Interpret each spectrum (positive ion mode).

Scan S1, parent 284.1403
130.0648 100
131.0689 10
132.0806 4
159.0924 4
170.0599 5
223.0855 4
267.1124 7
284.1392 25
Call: Level 2: cyclo(L-Trp-L-Pro) | C16H17N3O2 | [M+H]+ | O=C1NC(Cc2c[nH]c3ccccc23)C(=O)N2CCCC12. (Organic acids and derivatives > Carboxylic acids and derivatives). RT = 4.7 min.
Assigned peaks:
- 284.1392 C16H18N3O2+ (precursor)
- 170.0599 C11H8NO+
- 159.0924 C10H11N2+ tryptophan immonium
- 132.0806 C9H10N+ from *Cc1c[nH]c2ccccc12
- 130.0648 C9H8N+ indolylmethyl (quinolinium)

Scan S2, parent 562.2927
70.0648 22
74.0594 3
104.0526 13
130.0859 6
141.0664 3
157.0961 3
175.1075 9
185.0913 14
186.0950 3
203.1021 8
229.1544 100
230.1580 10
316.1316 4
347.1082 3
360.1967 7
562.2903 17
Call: C24H44N5O8S+; most likely C24H43N5O8S as [M+H]+. No structure assigned. RT = 4.8 min.
Possible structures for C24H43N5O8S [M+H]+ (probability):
- CSCCC(NC(=O)C(NC(=O)C(N)C(C)O)C(C)O)C(=O)N1CCCC1C(=O)NC(CC(C)C)C(=O)O (in silico) 0.07
- CCC(C)C(NC(=O)C1CCCN1C(=O)C(CCSC)NC(=O)C(NC(=O)C(N)C(C)O)C(C)O)C(=O)O (in silico) 0.05
- other 0.88
Assigned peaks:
- 562.2903 C24H44N5O8S+ (precursor)
- 316.1316 C13H22N3O4S+
- 229.1544 C11H21N2O3+
- 203.1021 C8H15N2O4+
- 185.0913 C8H13N2O3+
- 175.1075 C7H15N2O3+
- 130.0859 C6H12NO2+
- 104.0526 C4H10NS+
- 70.0648 C4H8N+

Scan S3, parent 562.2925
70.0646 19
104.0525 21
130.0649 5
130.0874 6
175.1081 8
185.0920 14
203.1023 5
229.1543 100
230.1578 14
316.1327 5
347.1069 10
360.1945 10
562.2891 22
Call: C24H44N5O8S+; most likely C24H43N5O8S as [M+H]+. No structure assigned. RT = 4.8 min.
Possible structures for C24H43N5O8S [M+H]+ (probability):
- CSCCC(NC(=O)C(NC(=O)C(N)C(C)O)C(C)O)C(=O)N1CCCC1C(=O)NC(CC(C)C)C(=O)O (in silico) 0.07
- CCC(C)C(NC(=O)C1CCCN1C(=O)C(CCSC)NC(=O)C(NC(=O)C(N)C(C)O)C(C)O)C(=O)O (in silico) 0.05
- other 0.88
Assigned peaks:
- 562.2891 C24H44N5O8S+ (precursor)
- 360.1945 C16H30N3O4S+
- 316.1327 C13H22N3O4S+
- 229.1543 C11H21N2O3+
- 203.1023 C8H15N2O4+
- 185.0920 C8H13N2O3+
- 175.1081 C7H15N2O3+
- 130.0649 C9H8N+
- 104.0525 C4H10NS+
- 70.0646 C4H8N+

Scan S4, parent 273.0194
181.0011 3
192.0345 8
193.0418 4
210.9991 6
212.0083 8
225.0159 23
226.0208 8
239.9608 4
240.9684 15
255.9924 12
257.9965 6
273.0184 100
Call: C10H13N2OS3+; most likely C10H12N2OS3 as [M+H]+. No structure assigned. RT = 4.9 min.
Assigned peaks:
- 273.0184 C10H13N2OS3+ (precursor)
- 255.9924 C10H10NOS3+ (NH3 lost)
- 240.9684 C9H7NOS3+•
- 225.0159 C9H9N2OS2+ (CH4S lost)
- 210.9991 C8H7N2OS2+ (C2H6S lost)
- 192.0345 C9H8N2OS+•
- 181.0011 C8H7NS2+•

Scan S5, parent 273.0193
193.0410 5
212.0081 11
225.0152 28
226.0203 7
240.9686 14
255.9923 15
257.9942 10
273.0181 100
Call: C10H13N2OS3+; most likely C10H12N2OS3 as [M+H]+. No structure assigned. RT = 4.9 min.
Assigned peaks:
- 273.0181 C10H13N2OS3+ (precursor)
- 257.9942 C9H10N2OS3+•
- 255.9923 C10H10NOS3+ (NH3 lost)
- 240.9686 C9H7NOS3+•
- 225.0152 C9H9N2OS2+ (CH4S lost)
- 212.0081 C8H8N2OS2+•

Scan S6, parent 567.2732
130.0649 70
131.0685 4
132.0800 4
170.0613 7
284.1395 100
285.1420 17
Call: The ion is C32H35N6O4+. Class: Carboxylic acids and derivatives. RT = 5.0 min.
Assigned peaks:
- 284.1395 C16H18N3O2+
- 130.0649 C9H8N+

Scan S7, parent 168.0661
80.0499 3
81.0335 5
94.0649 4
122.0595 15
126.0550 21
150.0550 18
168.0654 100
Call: C8H10NO3+; most likely C8H9NO3 as [M+H]+. No structure assigned. RT = 5.3 min.
Possible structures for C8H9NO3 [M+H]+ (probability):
- 2-acetyl-3-hydroxy-1-methylpyridin-4-one, CC(=O)c1c(O)c(=O)ccn1C 0.06
- Pyridoxal, Cc1ncc(CO)c(C=O)c1O 0.05
- other 0.89
Assigned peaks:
- 168.0654 C8H10NO3+ (precursor)
- 150.0550 C8H8NO2+ (H2O lost)
- 126.0550 C6H8NO2+ (C2H2O lost)
- 122.0595 C7H8NO+ (CH2O2 lost)
- 94.0649 C6H8N+ (C2H2O3 lost)
- 81.0335 C5H5O+ (C3H5NO2 lost)
- 80.0499 C5H6N+ (C3H4O3 lost)

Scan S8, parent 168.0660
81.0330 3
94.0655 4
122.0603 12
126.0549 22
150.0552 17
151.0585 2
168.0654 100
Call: C8H10NO3+; most likely C8H9NO3 as [M+H]+. No structure assigned. RT = 5.3 min.
Possible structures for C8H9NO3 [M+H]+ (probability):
- 2-acetyl-3-hydroxy-1-methylpyridin-4-one, CC(=O)c1c(O)c(=O)ccn1C 0.06
- Pyridoxal, Cc1ncc(CO)c(C=O)c1O 0.05
- other 0.89
Assigned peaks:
- 168.0654 C8H10NO3+ (precursor)
- 150.0552 C8H8NO2+ (H2O lost)
- 126.0549 C6H8NO2+ (C2H2O lost)
- 122.0603 C7H8NO+ (CH2O2 lost)
- 94.0655 C6H8N+ (C2H2O3 lost)
- 81.0330 C5H5O+ (C3H5NO2 lost)

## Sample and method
Species: Burkholderia
Instrument: impact
Preparation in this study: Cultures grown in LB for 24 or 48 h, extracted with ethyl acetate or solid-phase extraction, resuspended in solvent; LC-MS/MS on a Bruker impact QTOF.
Sample: genotype: wild type; strain: Burkholderia cenocepacia J2315; medium: LB; extract: ethyl acetate
Project: Burkholderia trimethoprim LB
